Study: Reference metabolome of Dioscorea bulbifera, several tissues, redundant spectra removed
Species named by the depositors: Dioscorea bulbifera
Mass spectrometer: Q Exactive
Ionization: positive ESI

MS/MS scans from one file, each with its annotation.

Spectrum(id="F1", precursorMz=429.2994, chargeState="1+", energy=27.5, peaks=[(105.070, 142, "C8H9+"), (109.101, 158, "C8H13+"), (121.101, 204, "C9H13+"), (133.101, 175, "C10H13+"), (147.117, 222, "C11H15+"), (157.101, 452, "C12H13+"), (159.117, 272, "C12H15+"), (253.195, 649, "C19H25+"), (271.205, 999, "C19H27O+"), (429.299, 215, "precursor")])
The ion is C27H41O4+. Class: Steroids and steroid derivatives.

Spectrum(id="F2", precursorMz=429.2994, chargeState="1+", energy=27.5, peaks=[(107.086, 123, "C8H11+"), (109.101, 122, "C8H13+"), (121.101, 183, "C9H13+"), (133.101, 166, "C10H13+"), (145.101, 133, "C11H13+"), (147.117, 182, "C11H15+"), (157.101, 387, "C12H13+"), (159.117, 215, "C12H15+"), (253.195, 596, "C19H25+"), (271.205, 999, "C19H27O+")])
The ion is C27H41O4+.

Spectrum(id="F3", precursorMz=429.3721, chargeState="1+", energy=27.5, peaks=[(57.071, 167, "C4H9+"), (71.086, 123, "C5H11+"), (137.096, 86, "C9H13O+"), (149.096, 123, "C10H13O+"), (163.112, 199, "C11H15O+"), (165.091, 999, "C10H13O2+"), (177.091, 116, "C11H13O2+"), (191.106, 113, "C12H15O2+"), (205.122, 99, "C13H17O2+"), (429.372, 356, "precursor")])
The ion is C29H49O2+. Class: Prenol lipids.
Chance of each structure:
Cc1c(C)c2c(c(C)c1O)C=CC(C)(CCCC(C)CCCC(C)CCCC(C)C)O2 as [M+H]+ (12%)
Tocopherylquinone, CC1=C(C)C(=O)C(CCC(C)(O)CCCC(C)CCCC(C)CCCC(C)C)=C(C)C1=O as [M+H-H2O]+ (9%)
Cc1c(C)c2c(c(C)c1O)CCC(C)(CCCC(C)CCCC(C)CCCC(C)(C)O)O2 as [M+H-H2O]+ (4%)
13-hydroxy-alpha-tocopherol, Cc1c(C)c2c(c(C)c1O)CCC(C)(CCCC(C)CCCC(C)CCCC(C)CO)O2 as [M+H-H2O]+ (3%)
other (72%)

Spectrum(id="F4", precursorMz=429.3721, chargeState="1+", energy=27.5, peaks=[(57.071, 184, "C4H9+"), (71.086, 120, "C5H11+"), (137.096, 106, "C9H13O+"), (149.096, 155, "C10H13O+"), (163.112, 233, "C11H15O+"), (165.091, 999, "C10H13O2+"), (177.091, 107, "C11H13O2+"), (191.107, 108, "C12H15O2+"), (205.122, 95, "C13H17O2+"), (429.372, 388, "precursor")])
The ion is C29H49O2+. Class: Prenol lipids.
Chance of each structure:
Cc1c(C)c2c(c(C)c1O)C=CC(C)(CCCC(C)CCCC(C)CCCC(C)C)O2 as [M+H]+ (12%)
Tocopherylquinone, CC1=C(C)C(=O)C(CCC(C)(O)CCCC(C)CCCC(C)CCCC(C)C)=C(C)C1=O as [M+H-H2O]+ (9%)
Cc1c(C)c2c(c(C)c1O)CCC(C)(CCCC(C)CCCC(C)CCCC(C)(C)O)O2 as [M+H-H2O]+ (4%)
13-hydroxy-alpha-tocopherol, Cc1c(C)c2c(c(C)c1O)CCC(C)(CCCC(C)CCCC(C)CCCC(C)CO)O2 as [M+H-H2O]+ (3%)
other (72%)

Spectrum(id="F5", precursorMz=430.1338, chargeState="1+", energy=27.5, peaks=[(70.066, 430, "C4H8N+"), (111.044, 395, "C6H7O2+"), (123.044, 999, "C7H7O2+"), (139.039, 420, "C7H7O3+"), (147.044, 420, "C9H7O2+"), (164.071, 692, "C9H10NO2+"), (192.065, 545, "C10H10NO3+"), (220.060, 476, "C11H10NO4+"), (412.122, 480, "C18H22NO10+ (loss of H2O)"), (430.135, 398, "precursor")])
The ion is C18H24NO11+.

Spectrum(id="F6", precursorMz=430.1338, chargeState="1+", energy=27.5, peaks=[(95.050, 583, "C6H7O+"), (111.044, 525, "C6H7O2+"), (123.044, 999, "C7H7O2+"), (139.039, 514, "C7H7O3+"), (163.039, 542, "C9H7O3+"), (164.071, 871, "C9H10NO2+"), (192.065, 706, "C10H10NO3+"), (220.060, 745, "C11H10NO4+"), (238.071, 706, "C11H12NO5+"), (430.135, 495, "precursor")])
The ion is C18H24NO11+.

Spectrum(id="F7", precursorMz=430.2431, chargeState="1+", energy=27.5, peaks=[(70.066, 530, "C4H8N+"), (72.082, 199, "C4H10N+"), (86.097, 379, "C5H12N+"), (95.086, 696, "C7H11+"), (108.081, 587, "C7H10N+"), (123.080, 372, "C8H11O+"), (149.096, 256, "C10H13O+"), (176.107, 200, "C11H14NO+"), (207.138, 999, "C13H19O2+"), (250.180, 210, "C15H24NO2+")])
The ion is C21H36NO8+.

Spectrum(id="F8", precursorMz=431.2271, chargeState="1+", energy=27.5, peaks=[(61.029, 499, "C2H5O2+"), (67.055, 803, "C5H7+"), (79.055, 429, "C6H7+"), (81.070, 999, "C6H9+"), (85.029, 480, "C4H5O2+"), (93.070, 702, "C7H9+"), (97.029, 454, "C5H5O2+"), (149.132, 663, "C11H17+"), (195.138, 450, "C12H19O2+"), (269.174, 805, "C15H25O4+")])
The ion is C21H35O9+.

Spectrum(id="F9", precursorMz=431.3147, chargeState="1+", energy=27.5, peaks=[(67.055, 127, "C5H7+"), (121.101, 179, "C9H13+"), (133.101, 154, "C10H13+"), (145.101, 134, "C11H13+"), (147.117, 186, "C11H15+"), (157.101, 383, "C12H13+"), (159.117, 211, "C12H15+"), (253.195, 556, "C19H25+"), (271.205, 999, "C19H27O+"), (413.304, 379, "C27H41O3+ (loss of H2O)")])
The ion is C27H43O4+.

Spectrum(id="F10", precursorMz=431.3149, chargeState="1+", energy=27.5, peaks=[(67.055, 149, "C5H7+"), (107.086, 141, "C8H11+"), (121.101, 209, "C9H13+"), (133.101, 162, "C10H13+"), (147.117, 192, "C11H15+"), (157.101, 396, "C12H13+"), (159.117, 212, "C12H15+"), (253.195, 611, "C19H25+"), (271.205, 999, "C19H27O+"), (413.305, 357, "C27H41O3+ (loss of H2O)")])
The ion is C27H43O4+.

Spectrum(id="F11", precursorMz=431.3514, chargeState="1+", energy=27.5, peaks=[(57.071, 266, "C4H9+"), (71.086, 166, "C5H11+"), (137.060, 146, "C8H9O2+"), (151.075, 423, "C9H11O2+"), (165.055, 147, "C9H9O3+"), (165.091, 119, "C10H13O2+"), (167.070, 999, "C9H11O3+"), (193.086, 138, "C11H13O3+"), (207.102, 131, "C12H15O3+"), (431.351, 326, "precursor")])
The ion is C28H47O3+.

Spectrum(id="F12", precursorMz=432.1647, chargeState="1+", energy=27.5, peaks=[(109.029, 138, "C6H5O2+"), (134.060, 228, "C8H8NO+"), (152.070, 379, "C8H10NO2+"), (180.065, 272, "C9H10NO3+"), (270.043, 128), (340.154, 180, "C20H22NO4+ (loss of C2H4O4)"), (358.164, 144, "C20H24NO5+ (loss of C2H2O3)"), (386.159, 520, "C21H24NO6+ (loss of CH2O2)"), (404.169, 140, "C21H26NO7+ (loss of CO)"), (432.165, 999, "precursor")])
Tentative composition C22H26NO8+.

Spectrum(id="F13", precursorMz=433.1962, chargeState="1+", energy=27.5, peaks=[(84.081, 41, "C5H10N+"), (108.045, 45, "C6H6NO+"), (123.044, 75, "C7H7O2+"), (163.086, 140, "C9H11N2O+"), (164.094, 321, "C9H12N2O+•"), (165.102, 91, "C9H13N2O+"), (360.144, 54, "C19H22NO6+ (loss of C3H7NO)"), (387.192, 42, "C21H27N2O5+ (loss of CH2O2)"), (415.186, 999, "C22H27N2O6+ (loss of H2O)"), (433.197, 57, "precursor")])
C22H29N2O7+; most likely C22H28N2O7 as [M+H]+. No structure assigned.

Spectrum(id="F14", precursorMz=433.2577, chargeState="1+", energy=27.5, peaks=[(55.055, 361, "C4H7+"), (67.055, 389, "C5H7+"), (79.055, 464, "C6H7+"), (81.070, 400, "C6H9+"), (91.055, 438, "C7H7+"), (93.070, 378, "C7H9+"), (105.070, 358, "C8H9+"), (131.085, 353, "C10H11+"), (341.211, 999, "C22H29O3+ (loss of C3H8O3)"), (433.258, 633, "precursor")])
The ion is C25H37O6+.

Spectrum(id="F15", precursorMz=436.1595, chargeState="1+", energy=27.5, peaks=[(129.070, 153, "C10H9+"), (131.085, 151, "C10H11+"), (145.101, 185, "C11H13+"), (155.085, 205, "C12H11+"), (173.096, 182, "C12H13O+"), (183.080, 250, "C13H11O+"), (201.090, 176, "C13H13O2+"), (203.106, 518, "C13H15O2+"), (309.096, 695, "C15H17O7+"), (359.112, 999, "C19H19O7+ (loss of C2H7NO2)")])
C21H26NO9+; most likely C21H22O9 as [M+NH4]+. No structure assigned.

Spectrum(id="F16", precursorMz=436.1597, chargeState="1+", energy=27.5, peaks=[(60.045, 85, "C2H6NO+"), (76.040, 83, "C2H6NO2+"), (123.044, 101, "C7H7O2+"), (157.101, 79, "C12H13+"), (167.085, 152, "C13H11+"), (185.096, 199, "C13H13O+"), (249.112, 188, "C14H17O4+"), (349.127, 99, "C18H21O7+ (loss of C3H5NO2)"), (375.143, 535, "C20H23O7+ (loss of CH3NO2)"), (436.160, 999, "precursor")])
Tentative composition C21H26NO9+.

Spectrum(id="F17", precursorMz=436.1958, chargeState="1+", energy=27.5, peaks=[(74.061, 84, "C3H8NO+"), (76.040, 128, "C2H6NO2+"), (167.085, 123, "C13H11+"), (185.095, 127, "C13H13O+"), (249.113, 110, "C14H17O4+"), (315.123, 93, "C18H19O5+"), (347.147, 84), (375.143, 999, "C20H23O7+ (loss of C2H7NO)"), (376.147, 78), (386.160, 101, "C21H24NO6+ (loss of CH6O2)")])
The ion is C22H30NO8+.

Spectrum(id="F18", precursorMz=436.1959, chargeState="1+", energy=27.5, peaks=[(76.040, 129, "C2H6NO2+"), (159.080, 71, "C11H11O+"), (167.085, 131, "C13H11+"), (185.096, 143, "C13H13O+"), (249.112, 124, "C14H17O4+"), (315.122, 77, "C18H19O5+"), (333.132, 81, "C18H21O6+"), (347.148, 97, "C19H23O6+ (loss of C3H7NO2)"), (375.143, 999, "C20H23O7+ (loss of C2H7NO)"), (386.159, 77, "C21H24NO6+ (loss of CH6O2)")])
The ion is C22H30NO8+.

Spectrum(id="F19", precursorMz=436.2170, chargeState="1+", energy=27.5, peaks=[(85.029, 643, "C4H5O2+"), (87.008, 288, "C3H3O3+"), (93.070, 832, "C7H9+"), (97.029, 417, "C5H5O2+"), (105.019, 295, "C3H5O4+"), (107.086, 999, "C8H11+"), (109.029, 249, "C6H5O2+"), (127.039, 530, "C6H7O3+"), (135.117, 625, "C10H15+"), (145.049, 281, "C6H9O4+")])
C19H34NO10+; most likely C19H30O10 as [M+NH4]+. No structure assigned.
Chance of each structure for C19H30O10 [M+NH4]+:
CC(C)C1=CC(OC2OC(COC(=O)CC(=O)O)C(O)C(O)C2O)C(C)(O)CC1 (11%)
CC(C)C1=C(OC2OC(COC(=O)CC(=O)O)C(O)C(O)C2O)CC(C)(O)CC1 (4%)
other (85%)

Spectrum(id="F20", precursorMz=436.2172, chargeState="1+", energy=27.5, peaks=[(69.034, 336, "C4H5O+"), (83.086, 389, "C6H11+"), (85.029, 999, "C4H5O2+"), (87.008, 465, "C3H3O3+"), (97.029, 517, "C5H5O2+"), (105.019, 783, "C3H5O4+"), (109.029, 272, "C6H5O2+"), (127.039, 832, "C6H7O3+"), (145.050, 416, "C6H9O4+"), (304.053, 610)])
C19H34NO10+; most likely C19H30O10 as [M+NH4]+. No structure assigned.

Spectrum(id="F21", precursorMz=437.0925, chargeState="1+", energy=27.5, peaks=[(56.966, 96), (89.039, 111, "C7H5+"), (117.034, 118, "C8H5O+"), (135.044, 231, "C8H7O2+"), (145.028, 139, "C9H5O2+"), (163.039, 999, "C9H7O3+"), (221.029, 256, "C7H9O8+"), (271.044, 75, "C11H11O8+"), (377.071, 160, "C14H17O12+ (loss of C2H4O2)"), (437.092, 72, "precursor")])
Formula only (level 4): C16H20O14, [M+H]+.

Spectrum(id="F22", precursorMz=437.1434, chargeState="1+", energy=27.5, peaks=[(69.034, 152, "C4H5O+"), (85.029, 153, "C4H5O2+"), (123.044, 999, "C7H7O2+"), (135.044, 149, "C8H7O2+"), (139.039, 135, "C7H7O3+"), (147.044, 241, "C9H7O2+"), (163.039, 553, "C9H7O3+"), (165.055, 173, "C9H9O3+"), (205.049, 212, "C11H9O4+"), (231.065, 156, "C13H11O4+")])
C21H25O10+; most likely C21H24O10 as [M+H]+. No structure assigned.
Chance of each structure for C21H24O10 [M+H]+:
CC1OC(c2c(O)cc(O)c3c2OC(c2ccc(O)c(O)c2)C(O)C3)C(O)C(O)C1O (18%)
CC1OC(c2c(O)cc3c(c2O)CC(O)C(c2ccc(O)c(O)c2)O3)C(O)C(O)C1O (10%)
other (72%)

Spectrum(id="F23", precursorMz=438.2326, chargeState="1+", energy=27.5, peaks=[(69.034, 76, "C4H5O+"), (69.070, 77, "C5H9+"), (71.086, 450, "C5H11+"), (85.029, 174, "C4H5O2+"), (87.008, 77, "C3H3O3+"), (97.029, 95, "C5H5O2+"), (99.081, 999, "C6H11O+"), (127.039, 83, "C6H7O3+"), (129.127, 155, "C8H17O+"), (173.154, 611, "C10H21O2+")])
C19H36NO10+; most likely C19H32O10 as [M+NH4]+. No structure assigned.

Spectrum(id="F24", precursorMz=438.2382, chargeState="1+", energy=27.5, peaks=[(72.081, 163, "C4H10N+"), (91.055, 79), (112.112, 54), (119.049, 228, "C8H7O+"), (147.044, 999, "C9H7O2+"), (204.102, 324, "C12H14NO2+"), (275.174, 54, "C16H23N2O2+"), (292.201, 201, "C16H26N3O2+"), (421.211, 64, "C25H29N2O4+ (loss of NH3)"), (438.238, 406, "precursor")])
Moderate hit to Dicoumaroyl Spermidine, O=C(C=Cc1ccc(O)cc1)NCCCCNCCCNC(=O)C=Cc1ccc(O)cc1; C25H31N3O4 as [M+H]+. The formula is firmer than the structure.

Spectrum(id="F25", precursorMz=439.1954, chargeState="1+", energy=27.5, peaks=[(81.034, 492, "C5H5O+"), (81.070, 191, "C6H9+"), (85.029, 318, "C4H5O2+"), (97.029, 422, "C5H5O2+"), (99.044, 183, "C5H7O2+"), (107.086, 186, "C8H11+"), (109.029, 457, "C6H5O2+"), (127.039, 999, "C6H7O3+"), (147.044, 221, "C9H7O2+"), (213.039, 264, "C9H9O6+")])
The ion is C22H31O9+.

Spectrum(id="F26", precursorMz=439.1958, chargeState="1+", energy=27.5, peaks=[(69.034, 90, "C4H5O+"), (105.070, 97, "C8H9+"), (107.086, 182, "C8H11+"), (109.101, 86, "C8H13+"), (121.101, 133, "C9H13+"), (133.101, 999, "C10H13+"), (135.080, 73, "C9H11O+"), (137.096, 503, "C9H13O+"), (149.132, 84, "C11H17+"), (191.143, 391, "C13H19O+")])
The ion is C22H31O9+.

Spectrum(id="F27", precursorMz=440.1334, chargeState="1+", energy=27.5, peaks=[(123.044, 253, "C7H7O2+"), (174.055, 159, "C10H8NO2+"), (201.054, 281, "C12H9O3+"), (213.054, 117, "C13H9O3+"), (228.065, 98, "C13H10NO3+"), (242.080, 157, "C14H12NO3+"), (270.076, 999, "C15H12NO4+"), (272.091, 185, "C15H14NO4+"), (422.123, 666, "C23H20NO7+ (loss of H2O)"), (440.133, 533, "precursor")])
The ion is C23H22NO8+.

Spectrum(id="F28", precursorMz=440.1336, chargeState="1+", energy=27.5, peaks=[(123.044, 300, "C7H7O2+"), (201.054, 306, "C12H9O3+"), (213.054, 124, "C13H9O3+"), (228.065, 114, "C13H10NO3+"), (242.081, 175, "C14H12NO3+"), (260.092, 818, "C14H14NO4+"), (270.076, 999, "C15H12NO4+"), (272.091, 171, "C15H14NO4+"), (422.122, 514, "C23H20NO7+ (loss of H2O)"), (440.133, 414, "precursor")])
The ion is C23H22NO8+.

Spectrum(id="F29", precursorMz=441.1727, chargeState="1+", energy=27.5, peaks=[(81.070, 20, "C6H9+"), (93.070, 23, "C7H9+"), (107.086, 18, "C8H11+"), (193.120, 31, "C10H18NaO2+"), (245.063, 35, "C8H14NaO7+"), (289.052, 102, "C9H14NaO9+"), (355.172, 110, "C16H28NaO7+ (loss of C3H2O3)"), (397.183, 339, "C18H30NaO8+ (loss of CO2)"), (398.186, 17), (441.173, 999, "precursor")])
C19H30NaO10+; most likely C19H30O10 as [M+Na]+. No structure assigned.

Spectrum(id="F30", precursorMz=443.0965, chargeState="1+", energy=27.5, peaks=[(139.039, 999, "C7H7O3+"), (151.039, 83, "C8H7O3+"), (179.034, 90, "C9H7O4+"), (191.034, 87, "C10H7O4+"), (203.034, 114, "C11H7O4+"), (257.044, 93, "C14H9O5+"), (275.055, 141, "C14H11O6+"), (287.054, 335, "C15H11O6+"), (299.055, 226, "C16H11O6+"), (317.065, 92, "C16H13O7+")])
The ion is C22H19O10+.
